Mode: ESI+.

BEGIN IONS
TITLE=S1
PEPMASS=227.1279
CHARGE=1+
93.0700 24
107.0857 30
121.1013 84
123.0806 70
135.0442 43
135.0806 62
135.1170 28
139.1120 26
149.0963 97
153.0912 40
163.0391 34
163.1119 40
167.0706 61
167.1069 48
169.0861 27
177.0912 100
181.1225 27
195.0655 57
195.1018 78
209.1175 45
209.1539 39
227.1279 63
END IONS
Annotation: The ion is C12H19O4+. Confidence 1.00. Elutes at 15.5 min.
Fragment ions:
227.1279 precursor
209.1175 C12H17O3+ loss of H2O
195.1018 C11H15O3+ loss of CH4O
181.1225 C11H17O2+ loss of CH2O2
177.0912 C11H13O2+ loss of CH6O2
169.0861 C9H13O3+ loss of C3H6O
167.1069 C10H15O2+ loss of C2H4O2
167.0706 C9H11O3+ loss of C3H8O
163.1119 C11H15O+ loss of CH2O2 + H2O
153.0912 C9H13O2+ loss of C3H6O2
149.0963 C10H13O+ loss of C2H6O3
139.1120 C9H15O+ loss of C3H4O3
135.1170 C10H15+ loss of C2H4O4
135.0806 C9H11O+ loss of C3H8O3
123.0806 C8H11O+ loss of C4H8O3
121.1013 C9H13+ loss of C3H6O4
107.0857 C8H11+ loss of C4H8O4
93.0700 C7H9+ loss of C5H10O4

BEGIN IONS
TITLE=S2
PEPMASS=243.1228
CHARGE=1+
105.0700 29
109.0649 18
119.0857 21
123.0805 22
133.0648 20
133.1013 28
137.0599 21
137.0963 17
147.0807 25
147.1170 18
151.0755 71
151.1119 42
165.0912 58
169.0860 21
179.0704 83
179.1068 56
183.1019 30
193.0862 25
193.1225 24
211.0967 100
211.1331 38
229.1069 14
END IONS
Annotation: Ion C12H19O5+, likely [M+H]+ of C12H18O5; structure open. Confidence 0.86. Elutes at 15.5 min.
Fragment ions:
229.1069 C11H17O5+ loss of CH2
211.0967 C11H15O4+ loss of CH4O
193.0862 C11H13O3+ loss of CH6O2
183.1019 C10H15O3+ loss of C2H4O2
179.1068 C11H15O2+ loss of CH2O2 + H2O
179.0704 C10H11O3+ loss of C2H8O2
169.0860 C9H13O3+ loss of C3H6O2
165.0912 C10H13O2+ loss of C2H6O3
151.1119 C10H15O+ loss of C2H4O4
151.0755 C9H11O2+ loss of C3H8O3
147.1170 C11H15+ loss of CH4O5
147.0807 C10H11O+ loss of C2H8O4
137.0963 C9H13O+ loss of C3H6O4
137.0599 C8H9O2+ loss of C4H10O3
133.1013 C10H13+ loss of C2H6O5
133.0648 C9H9O+ loss of C3H10O4
123.0805 C8H11O+ loss of C4H8O4
119.0857 C9H11+ loss of C3H8O5
109.0649 C7H9O+ loss of C5H10O4
105.0700 C8H9+ loss of C4H10O5

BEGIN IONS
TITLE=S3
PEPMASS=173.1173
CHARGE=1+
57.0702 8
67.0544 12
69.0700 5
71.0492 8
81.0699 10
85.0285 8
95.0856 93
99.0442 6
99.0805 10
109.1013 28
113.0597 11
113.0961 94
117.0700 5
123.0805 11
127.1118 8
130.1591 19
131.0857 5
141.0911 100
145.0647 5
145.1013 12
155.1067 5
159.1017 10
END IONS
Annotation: Ion C9H17O3+, likely [M+H]+ of C9H16O3; structure open. Confidence 0.98. Elutes at 15.6 min.
Fragment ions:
159.1017 C8H15O3+ loss of CH2
155.1067 C9H15O2+ loss of H2O
141.0911 C8H13O2+ loss of CH4O
127.1118 C8H15O+ loss of CH2O2
123.0805 C8H11O+ loss of CH6O2
113.0961 C7H13O+ loss of C2H4O2
113.0597 C6H9O2+ loss of C3H8O
109.1013 C8H13+ loss of CH2O2 + H2O
99.0805 C6H11O+ loss of C3H6O2
99.0442 C5H7O2+ loss of C4H10O
95.0856 C7H11+ loss of C2H6O3
85.0285 C4H5O2+ loss of C5H12O
81.0699 C6H9+ loss of C3H8O3
71.0492 C4H7O+ loss of C5H10O2
69.0700 C5H9+ loss of C4H8O3
67.0544 C5H7+ loss of C4H10O3
57.0702 C4H9+ loss of C5H8O3

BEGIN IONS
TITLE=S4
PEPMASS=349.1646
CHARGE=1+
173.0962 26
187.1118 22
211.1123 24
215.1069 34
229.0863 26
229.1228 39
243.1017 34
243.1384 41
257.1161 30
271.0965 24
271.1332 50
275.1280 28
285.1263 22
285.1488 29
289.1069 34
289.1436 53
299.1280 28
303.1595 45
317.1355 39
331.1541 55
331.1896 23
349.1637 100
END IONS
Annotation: Ion C19H25O6+, likely [M+H]+ of C19H24O6; structure open. Confidence 0.72. Elutes at 15.5 min.
Fragment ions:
349.1637 precursor
331.1541 C19H23O5+ loss of H2O
303.1595 C18H23O4+ loss of CH2O2
299.1280 C18H19O4+ loss of CH6O2
289.1436 C17H21O4+ loss of C2H4O2
289.1069 C16H17O5+ loss of C3H8O
285.1488 C18H21O3+ loss of CH2O2 + H2O
275.1280 C16H19O4+ loss of C3H6O2
271.1332 C17H19O3+ loss of C2H6O3
271.0965 C16H15O4+ loss of C3H10O2
243.1384 C16H19O2+ loss of C3H6O4
243.1017 C15H15O3+ loss of C4H10O3
229.1228 C15H17O2+ loss of C4H8O4
229.0863 C14H13O3+ loss of C5H12O3
215.1069 C14H15O2+ loss of C5H10O4
211.1123 C15H15O+ loss of C4H10O5
187.1118 C13H15O+ loss of C6H10O5
173.0962 C12H13O+ loss of C7H12O5

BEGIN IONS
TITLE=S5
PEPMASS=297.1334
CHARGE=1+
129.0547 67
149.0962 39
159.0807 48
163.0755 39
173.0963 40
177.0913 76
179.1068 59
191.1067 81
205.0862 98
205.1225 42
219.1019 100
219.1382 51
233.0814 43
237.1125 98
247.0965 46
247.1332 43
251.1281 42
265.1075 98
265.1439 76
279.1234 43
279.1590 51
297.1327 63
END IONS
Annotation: The ion is C15H21O6+. Confidence 0.99. Elutes at 15.6 min.
Fragment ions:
297.1327 precursor
279.1234 C15H19O5+ loss of H2O
265.1075 C14H17O5+ loss of CH4O
251.1281 C14H19O4+ loss of CH2O2
247.0965 C14H15O4+ loss of CH6O2
237.1125 C13H17O4+ loss of C2H4O2
233.0814 C13H13O4+ loss of C2H8O2
219.1382 C14H19O2+ loss of CH2O4
219.1019 C13H15O3+ loss of C2H6O3
205.1225 C13H17O2+ loss of C2H4O4
205.0862 C12H13O3+ loss of C3H8O3
191.1067 C12H15O2+ loss of C3H6O4
179.1068 C11H15O2+ loss of C4H6O4
177.0913 C11H13O2+ loss of C4H8O4
173.0963 C12H13O+ loss of C3H8O5
163.0755 C10H11O2+ loss of C5H10O4
159.0807 C11H11O+ loss of C4H10O5
149.0962 C10H13O+ loss of C5H8O5
129.0547 C6H9O3+ loss of C9H12O3

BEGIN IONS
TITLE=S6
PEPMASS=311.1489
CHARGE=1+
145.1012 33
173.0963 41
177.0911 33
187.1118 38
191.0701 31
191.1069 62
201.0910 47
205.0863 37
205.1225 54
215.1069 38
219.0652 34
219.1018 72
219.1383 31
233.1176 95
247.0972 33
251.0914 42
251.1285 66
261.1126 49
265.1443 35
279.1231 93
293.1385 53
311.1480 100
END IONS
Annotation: The ion is C16H23O6+. Confidence 1.00. Elutes at 15.5 min.
Fragment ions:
311.1480 precursor
293.1385 C16H21O5+ loss of H2O
279.1231 C15H19O5+ loss of CH4O
265.1443 C15H21O4+ loss of CH2O2
261.1126 C15H17O4+ loss of CH6O2
251.1285 C14H19O4+ loss of C2H4O2
251.0914 C13H15O5+ loss of C3H8O
247.0972 C14H15O4+ loss of C2H8O2
233.1176 C14H17O3+ loss of C2H6O3
219.1383 C14H19O2+ loss of C2H4O4
219.1018 C13H15O3+ loss of C3H8O3
215.1069 C14H15O2+ loss of C2H8O4
205.1225 C13H17O2+ loss of C3H6O4
205.0863 C12H13O3+ loss of C4H10O3
201.0910 C13H13O2+ loss of C3H10O4
191.1069 C12H15O2+ loss of C4H8O4
191.0701 C11H11O3+ loss of C5H12O3
187.1118 C13H15O+ loss of C3H8O5
177.0911 C11H13O2+ loss of C5H10O4
173.0963 C12H13O+ loss of C4H10O5
145.1012 C11H13+ loss of C5H10O6

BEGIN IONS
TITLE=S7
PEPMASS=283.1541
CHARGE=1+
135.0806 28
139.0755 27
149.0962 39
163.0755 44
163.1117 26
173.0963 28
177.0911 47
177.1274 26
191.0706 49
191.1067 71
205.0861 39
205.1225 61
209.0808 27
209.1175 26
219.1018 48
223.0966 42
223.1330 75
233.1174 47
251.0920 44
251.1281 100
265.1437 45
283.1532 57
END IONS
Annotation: The ion is C15H23O5+. Confidence 1.00. Elutes at 15.5 min.
Fragment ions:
283.1532 precursor
265.1437 C15H21O4+ loss of H2O
251.1281 C14H19O4+ loss of CH4O
233.1174 C14H17O3+ loss of CH6O2
223.1330 C13H19O3+ loss of C2H4O2
223.0966 C12H15O4+ loss of C3H8O
219.1018 C13H15O3+ loss of C2H8O2
209.1175 C12H17O3+ loss of C3H6O2
209.0808 C11H13O4+ loss of C4H10O
205.1225 C13H17O2+ loss of C2H6O3
205.0861 C12H13O3+ loss of C3H10O2
191.1067 C12H15O2+ loss of C3H8O3
177.1274 C12H17O+ loss of C3H6O4
177.0911 C11H13O2+ loss of C4H10O3
173.0963 C12H13O+ loss of C3H10O4
163.1117 C11H15O+ loss of C4H8O4
163.0755 C10H11O2+ loss of C5H12O3
149.0962 C10H13O+ loss of C5H10O4
139.0755 C8H11O2+ loss of C7H12O3
135.0806 C9H11O+ loss of C6H12O4

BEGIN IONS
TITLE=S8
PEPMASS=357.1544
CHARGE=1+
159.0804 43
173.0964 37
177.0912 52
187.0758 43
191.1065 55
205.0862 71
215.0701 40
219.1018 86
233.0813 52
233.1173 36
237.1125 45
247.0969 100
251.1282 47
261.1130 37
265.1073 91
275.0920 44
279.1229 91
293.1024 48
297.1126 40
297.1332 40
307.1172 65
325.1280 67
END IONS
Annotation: Ion C17H25O8+, likely [M+H]+ of C17H24O8; structure open. Confidence 0.92. Elutes at 15.6 min.
Fragment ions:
325.1280 C16H21O7+ loss of CH4O
307.1172 C16H19O6+ loss of CH6O2
297.1332 C15H21O6+ loss of C2H4O2
293.1024 C15H17O6+ loss of C2H8O2
279.1229 C15H19O5+ loss of C2H6O3
275.0920 C15H15O5+ loss of C2H10O3
265.1073 C14H17O5+ loss of C3H8O3
261.1130 C15H17O4+ loss of C2H8O4
251.1282 C14H19O4+ loss of C3H6O4
247.0969 C14H15O4+ loss of C3H10O4
237.1125 C13H17O4+ loss of C4H8O4
233.1173 C14H17O3+ loss of C3H8O5
219.1018 C13H15O3+ loss of C4H10O5
205.0862 C12H13O3+ loss of C5H12O5
191.1065 C12H15O2+ loss of C5H10O6
187.0758 C12H11O2+ loss of C5H14O6
177.0912 C11H13O2+ loss of C6H12O6
173.0964 C12H13O+ loss of C5H12O7
159.0804 C11H11O+ loss of C6H14O7

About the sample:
Listed for the study as a whole: Synechococcus, environmental samples
Mass spectrometer: Q Exactive HF
Preparation in this study: Extracts analysed by reversed-phase LC-MS/MS on a Q Exactive HF in positive mode; triplicate injections.
Sample: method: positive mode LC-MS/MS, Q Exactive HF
Study: DOM Interlab-LCMS 2021 - Lab24
